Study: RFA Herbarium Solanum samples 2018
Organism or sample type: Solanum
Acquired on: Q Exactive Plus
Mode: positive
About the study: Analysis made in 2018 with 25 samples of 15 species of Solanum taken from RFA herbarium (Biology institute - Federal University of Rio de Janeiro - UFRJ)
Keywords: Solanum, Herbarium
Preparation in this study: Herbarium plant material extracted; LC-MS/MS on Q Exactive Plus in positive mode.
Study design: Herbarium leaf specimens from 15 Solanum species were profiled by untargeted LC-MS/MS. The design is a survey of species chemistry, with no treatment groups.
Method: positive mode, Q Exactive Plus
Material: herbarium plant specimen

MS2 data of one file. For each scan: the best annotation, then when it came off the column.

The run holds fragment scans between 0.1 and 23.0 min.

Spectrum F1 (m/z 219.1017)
strong (>30%): 189.0910 [C12H13O2+] 219.1015 [C13H15O3+ precursor]
medium (5-30%): 159.0804 [C11H11O+] 174.0676 [C11H10O2+•] 191.1067 [C12H15O2+] 201.0909 [C13H13O2+]
weak (<5%): 131.0856 [C10H11+] 157.0649 [C11H9O+] 169.0649 [C12H9O+] 175.0753 [C11H11O2+] 201.1634
Result: Composition C13H15O3+; not identified further. It comes off at 391 s.

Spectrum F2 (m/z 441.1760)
strong (>30%): 243.1017 [C15H15O3+] 261.1121 [C15H17O4+] 279.1224 [C15H19O5+]
medium (5-30%): 67.8959 175.0755 [C11H11O2+] 215.1070 [C14H15O2+] 217.1223 [C14H17O2+]
Result: Composition C21H29O10+; not identified further. It comes off at 362 s.

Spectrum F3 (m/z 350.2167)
strong (>30%): 153.1273 [C10H17O+]
medium (5-30%): 69.0704 [C5H9+] 71.0497 [C4H7O+] 125.1326 [C9H17+] 135.1170 [C10H15+] 145.0494 [C6H9O4+] 291.1580 315.1798 [C16H27O6+]
weak (<5%): 85.0288 [C4H5O2+] 93.0704 [C7H9+]
Result: Likely formula C16H28O7 ([M+NH4]+, ion C16H32NO7+). It comes off at 420 s.

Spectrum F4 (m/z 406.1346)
strong (>30%): 121.0285 [C7H5O2+] 213.0757 [C10H13O5+]
medium (5-30%): 139.0390 [C7H7O3+] 141.0179 [C6H5O4+]
weak (<5%): 195.0645 [C10H11O4+]
Result: Likely formula C16H20O11 ([M+NH4]+, ion C16H24NO11+). It comes off at 386 s.

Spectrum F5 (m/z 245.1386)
strong (>30%): 245.1380 [C12H21O5+ precursor]
medium (5-30%): 111.1170 [C8H15+] 121.1013 [C9H13+] 135.1168 [C10H15+] 139.1116 [C9H15O+] 163.1117 [C11H15O+] 181.1224 [C11H17O2+] 185.1171 [C10H17O3+] 227.1275 [C12H19O4+]
weak (<5%): 81.0704 [C6H9+] 119.0858 [C9H11+] 125.0598 [C7H9O2+] 139.0753 [C8H11O2+] 145.1011 [C11H13+]
Result: Likely formula C12H20O5 ([M+H]+, ion C12H21O5+). It comes off at 480 s.
Possible structures for C12H20O5 [M+H]+ (probability): Pandangolide 1a, CC1CCCCCC(O)C(=O)C(O)CC(=O)O1 9% | 6-[5-(carboxymethyl)oxolan-2-yl]hexanoic acid, O=C(O)CCCCCC1CCC(CC(=O)O)O1 5% | O=C(O)CCCCCCCC1OC(=O)CC1O 3% | other 83%

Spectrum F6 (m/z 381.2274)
strong (>30%): 201.1637 [C15H21+]
medium (5-30%): 145.1012 [C11H13+] 159.1168 [C12H15+] 363.2163 [C21H31O5+]
weak (<5%): 381.2285 [C21H33O6+ precursor]
Result: Composition C21H33O6+; not identified further. It comes off at 384 s.

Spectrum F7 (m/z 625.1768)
strong (>30%): 317.0653 [C16H13O7+]
medium (5-30%): 71.0496 [C4H7O+] 85.0288 [C4H5O2+] 479.1169
weak (<5%): 129.0549 [C6H9O3+]
Result: Composition C28H33O16+; not identified further. Likely class: Flavonoids. It comes off at 431 s.

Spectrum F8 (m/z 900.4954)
strong (>30%): 394.3102 [C27H40NO+] 900.4941 [C45H74NO17+ precursor]
medium (5-30%): 71.0497 [C4H7O+] 85.0289 [C4H5O2+] 114.0916 [C6H12NO+] 129.0544 [C6H9O3+] 168.1378 [C10H18NO+] 251.1791 [C19H23+] 376.2991 [C27H38N+] 412.3210 [C27H42NO2+] 882.4824
weak (<5%): 70.0656 [C4H8N+] 126.1278 [C8H16N+] 269.1902 [C19H25O+]
Result: Likely formula C45H73NO17 ([M+H]+, ion C45H74NO17+). It comes off at 431 s.

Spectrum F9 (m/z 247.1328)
strong (>30%): 191.0702 [C11H11O3+] 203.1066 [C13H15O2+] 205.1222 [C13H17O2+] 247.1328 [C15H19O3+ precursor]
medium (5-30%): 151.0753 [C9H11O2+] 173.0960 [C12H13O+] 187.1113 [C13H15O+] 205.0863 [C12H13O3+] 219.1380 [C14H19O2+] 229.1220 [C15H17O2+]
weak (<5%): 189.0911 [C12H13O2+]
Result: Composition C15H19O3+; not identified further. It comes off at 450 s.

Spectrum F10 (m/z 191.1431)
strong (>30%): 133.1012 [C10H13+] 191.1429 [C13H19O+ precursor]
medium (5-30%): 69.0341 [C4H5O+] 107.0858 [C8H11+] 109.1015 [C8H13+] 121.1013 [C9H13+] 137.0961 [C9H13O+] 149.1324 [C11H17+] 173.1324 [C13H17+]
Result: Composition C13H19O+; not identified further. It comes off at 445 s.
Possible structures (probability): CC1=CC(=O)CC(C)(C)C1C=CC(C)O as [M+H-H2O]+ 9% | 4-(2,6,6-Trimethylcyclohexa-1,3-dienyl)but-3-en-2-one, CC(=O)C=CC1=C(C)C=CCC1(C)C as [M+H]+ 5% | CC(=O)C=CC1C(C)=CCC(O)C1(C)C as [M+H-H2O]+ 4% | Megastigmatrienone, C=CC=CC1C(C)=CC(=O)CC1(C)C as [M+H]+ 3% | other 79%

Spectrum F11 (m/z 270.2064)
strong (>30%): 193.1223 [C12H17O2+] 211.1328 [C12H19O3+] 270.2061 [C15H28NO3+ precursor]
medium (5-30%): 73.0290 [C3H5O2+] 87.0446 [C4H7O2+] 113.0599 [C6H9O2+] 121.1013 [C9H13+]
Result: Likely formula C15H28NO3 ([M]+, ion C15H28NO3+). It comes off at 374 s.

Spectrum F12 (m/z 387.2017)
strong (>30%): 387.2013 [C19H31O8+ precursor]
medium (5-30%): 85.0290 [C4H5O2+] 123.0804 [C8H11O+] 127.0392 [C6H7O3+] 145.0495 [C6H9O4+] 151.0754 [C9H11O2+] 163.1118 [C11H15O+] 181.1223 [C11H17O2+] 207.1381 [C13H19O2+]
weak (<5%): 68.0663 97.0287 [C5H5O2+] 189.1278 [C13H17O+] 209.1537 [C13H21O2+] 225.1487 [C13H21O3+]
Result: Composition C19H31O8+; not identified further. It comes off at 402 s.

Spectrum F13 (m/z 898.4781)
strong (>30%): 898.4810 [C45H72NO17+ precursor]
medium (5-30%): 85.0289 [C4H5O2+] 267.1743 [C19H23O+] 285.1861 [C19H25O2+] 880.4713 [C45H70NO16+]
weak (<5%): 71.0497 [C4H7O+] 94.9917 97.0021 126.1279 [C8H16N+] 129.0547 [C6H9O3+] 133.1014 [C10H13+] 410.3062 [C27H40NO2+] 428.3182 752.4202
Result: Likely formula C45H71NO17 ([M+H]+, ion C45H72NO17+). Likely class: Steroids and steroid derivatives. It comes off at 467 s.
Possible structures for C45H71NO17 [M+H]+ (probability): CC1CCC2(NC1)OC1CC3C4C(=O)C=C5CC(OC6OC(CO)C(O)C(OC7OC(CO)C(O)C(O)C7O)C6OC6OC(C)C(O)C(O)C6O)CCC5(C)C4CCC3(C)C1C2C (in silico) 15% | other 85%

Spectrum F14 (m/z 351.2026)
strong (>30%): 221.0808 [C12H13O4+] 351.2027 [C17H27N4O4+ precursor]
medium (5-30%): 114.1029 [C5H12N3+] 319.1282
weak (<5%): 131.1290 [C5H15N4+] 271.1076 273.1237 [C15H17N2O3+] 301.1173 334.1768 [C17H24N3O4+]
Result: Likely formula C17H26N4O4 ([M+H]+, ion C17H27N4O4+). It comes off at 373 s.
Possible structures for C17H26N4O4 [M+H]+ (probability): COc1cc(C=CC(=O)NCCCCN=C(N)N)cc(OC)c1OC (in silico) 19% | other 81%

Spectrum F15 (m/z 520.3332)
strong (>30%): 89.0602 [C4H9O2+] 133.0860 [C6H13O3+] 503.3057 [C22H47O12+] 520.3332 [C22H50NO12+ precursor]
medium (5-30%): 87.0446 [C4H7O2+] 177.1121 [C8H17O4+]
weak (<5%): 221.1382 [C10H21O5+]
Result: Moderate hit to undecaethylene glycol, C(COCCOCCOCCOCCOCCOCCOCCO)OCCOCCOCCO; C22H46O12 as [M+NH4]+. The formula is firmer than the structure. It comes off at 391 s.

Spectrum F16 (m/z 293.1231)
strong (>30%): 85.0289 [C4H5O2+] 129.0547 [C6H9O3+] 293.1230 [C12H21O8+ precursor]
medium (5-30%): 71.0498 [C4H7O+] 75.0447 [C3H7O2+] 83.0496 [C5H7O+] 111.0444 [C6H7O2+] 147.0650 [C6H11O4+] 153.0545 [C8H9O3+] 171.0653 [C8H11O4+] 201.0753 [C9H13O5+] 239.0912 [C12H15O5+] 257.1021 [C12H17O6+] 275.1123 [C12H19O7+]
Result: Composition C12H21O8+; not identified further. It comes off at 410 s.

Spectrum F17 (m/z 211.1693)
strong (>30%): 109.1015 [C8H13+] 135.1169 [C10H15+] 175.1481 [C13H19+] 193.1587 [C13H21O+]
medium (5-30%): 69.0705 [C5H9+] 95.0860 [C7H11+] 107.0859 [C8H11+] 119.0857 121.1015 [C9H13+] 123.0806 [C8H11O+] 133.1012 [C10H13+] 137.0962 [C9H13O+] 149.1324 [C11H17+] 151.1481 [C11H19+]
Result: Composition C13H23O2+; not identified further. May be an in-source fragment. It comes off at 461 s.

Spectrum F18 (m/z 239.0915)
strong (>30%): 169.0859 [C9H13O3+] 197.0809 [C10H13O4+] 239.0913 [C12H15O5+ precursor]
medium (5-30%): 89.0602 [C4H9O2+] 154.0624 195.1016 [C11H15O3+]
Result: Composition C12H15O5+; not identified further. It comes off at 366 s.

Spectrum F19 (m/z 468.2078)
strong (>30%): 239.1275 [C13H19O4+] 257.1382 [C13H21O5+]
medium (5-30%): 137.0961 [C9H13O+] 155.1065 [C9H15O2+] 165.0912 [C10H13O2+] 183.1016 [C10H15O3+] 201.1118 [C10H17O4+] 275.1484 [C13H23O6+] 433.1722
Result: Likely formula C19H30O12 ([M+NH4]+, ion C19H34NO12+). It comes off at 432 s.

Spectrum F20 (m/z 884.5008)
strong (>30%): 866.4895 [C45H72NO15+] 884.4993 [C45H74NO16+ precursor]
medium (5-30%): 84.0813 [C5H10N+] 98.0967 [C6H12N+]
Result: Composition C45H74NO16+; not identified further. Likely class: Steroids and steroid derivatives. It comes off at 402 s.
Possible structures for C45H73NO16 [M+H]+ (probability): CC1CCC2(NC1)OC1CC3C4CC=C5CC(OC6OC(CO)C(OC7C(O)OC(CO)C(O)C7O)C(O)C6OC6OC(C)C(O)C(O)C6O)CCC5(C)C4CCC3(C)C1C2C 12% | other 88%

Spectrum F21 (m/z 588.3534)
strong (>30%): 588.3525 [C33H50NO8+ precursor]
medium (5-30%): 138.0913 [C8H12NO+] 253.1949 [C19H25+] 271.2055 [C19H27O+] 570.3426 [C33H48NO7+]
weak (<5%): 67.9141 69.0899 85.0290 [C4H5O2+] 93.0372 127.0390 [C6H7O3+] 136.0759 [C8H10NO+] 157.1010 [C12H13+] 168.1220 204.1167
Result: Ion formula probably C33H50NO8+. It comes off at 407 s.

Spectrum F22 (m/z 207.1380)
strong (>30%): 95.0859 [C7H11+] 123.0806 [C8H11O+] 149.0961 [C10H13O+] 161.1324 [C12H17+] 189.1274 [C13H17O+] 207.1379 [C13H19O2+ precursor]
medium (5-30%): 85.0653 [C5H9O+] 107.0857 [C8H11+] 113.0599 [C6H9O2+] 119.0857 [C9H11+] 121.1014 [C9H13+] 135.1169 [C10H15+] 147.1169 [C11H15+] 165.1273 [C11H17O+]
Result: Composition C13H19O2+; not identified further. It comes off at 383 s.

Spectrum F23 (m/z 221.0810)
strong (>30%): 221.0807 [C12H13O4+ precursor]
medium (5-30%): 190.0623 [C11H10O3+•] 193.0860 [C11H13O3+] 206.0572 [C11H10O4+•]
weak (<5%): 162.0675 [C10H10O2+•] 177.0548 [C10H9O3+ feruloyl acylium] 178.0627 [C10H10O3+•] 188.0469 189.0550 [C11H9O3+] 191.0339 [C10H7O4+] 191.0698 [C11H11O3+]
Result: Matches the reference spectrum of 3,4,5-Trimethoxycinnamic acid. Formula C12H14O5, ion [M+H-H2O]+, structure COc1cc(C=CC(=O)O)cc(OC)c1OC. It comes off at 432 s.

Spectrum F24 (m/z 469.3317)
strong (>30%): 469.3313 [C30H45O4+ precursor]
medium (5-30%): 95.0859 [C7H11+] 107.0855 [C8H11+] 119.0857 [C9H11+] 175.1483 [C13H19+] 187.1482 [C14H19+] 189.1639 [C14H21+] 201.1638 [C15H21+] 205.1588 [C14H21O+] 219.1742 [C15H23O+] 405.3149 [C29H41O+] 407.3313 [C29H43O+] 423.3255 451.3207 [C30H43O3+]
Result: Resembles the [M+H]+ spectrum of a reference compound (C=C(C)C1CCC2(C(=O)O)CCC3(C)C(CCC4C5(C)CCC(=O)C(C)(C)C5C(O)CC43C)C12, m/z 471.3469); the precursor differs by -H2. That gives C30H44O4 ([M+H]+). The link is tentative. It comes off at 480 s.

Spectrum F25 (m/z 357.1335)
strong (>30%): 357.1332 [C20H21O6+ precursor]
medium (5-30%): 137.0598 [C8H9O2+] 177.0550 [C10H9O3+] 185.0598 [C12H9O2+] 203.0704 [C12H11O3+] 215.0704 [C13H11O3+] 277.0859 [C18H13O3+] 307.0966 [C19H15O4+] 309.1125 [C19H17O4+] 327.1231 [C19H19O5+]
weak (<5%): 249.0903 [C17H13O2+] 289.0856 [C19H13O3+] 321.1119 [C20H17O4+] 339.1237 [C20H19O5+]
Result: Composition C20H21O6+; not identified further. It comes off at 400 s.
Possible structures (probability): Balanophonin, COc1cc(C2Oc3c(OC)cc(C=CC=O)cc3C2CO)ccc1O as [M+H]+ 17% | Erythro-Guaiacylglycerol-beta-coniferyl aldehyde ether, COc1cc(C(O)C(CO)Oc2ccc(C=CC=O)cc2OC)ccc1O as [M+H-H2O]+ 4% | Pluviatilol, COc1cc(C2OCC3C(c4ccc5c(c4)OCO5)OCC23)ccc1O as [M+H]+ 3% | other 76%

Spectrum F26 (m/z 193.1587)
strong (>30%): 135.1169 [C10H15+] 175.1481 [C13H19+] 193.1587 [C13H21O+ precursor]
medium (5-30%): 83.0496 [C5H7O+] 95.0859 [C7H11+] 107.0858 [C8H11+] 109.1014 [C8H13+] 119.0857 [C9H11+] 121.1014 [C9H13+] 123.0806 [C8H11O+] 133.1013 [C10H13+] 137.0961 [C9H13O+] 149.1326 [C11H17+] 151.1477 [C11H19+]
Result: Composition C13H21O+; not identified further. May be an in-source fragment. It comes off at 463 s.

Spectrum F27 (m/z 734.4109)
strong (>30%): 138.0914 [C8H12NO+] 734.4106 [C39H60NO12+ precursor]
medium (5-30%): 71.0497 [C4H7O+] 85.0289 [C4H5O2+] 129.0548 [C6H9O3+] 136.0757 [C8H10NO+] 147.0654 [C6H11O4+] 157.1014 [C12H13+] 253.1953 [C19H25+] 716.4010 [C39H58NO11+]
weak (<5%): 109.1015 [C8H13+] 127.0391 [C6H7O3+] 133.1017 [C10H13+] 163.0601 [C6H11O5+]
Result: Ion formula probably C39H60NO12+. It comes off at 409 s.
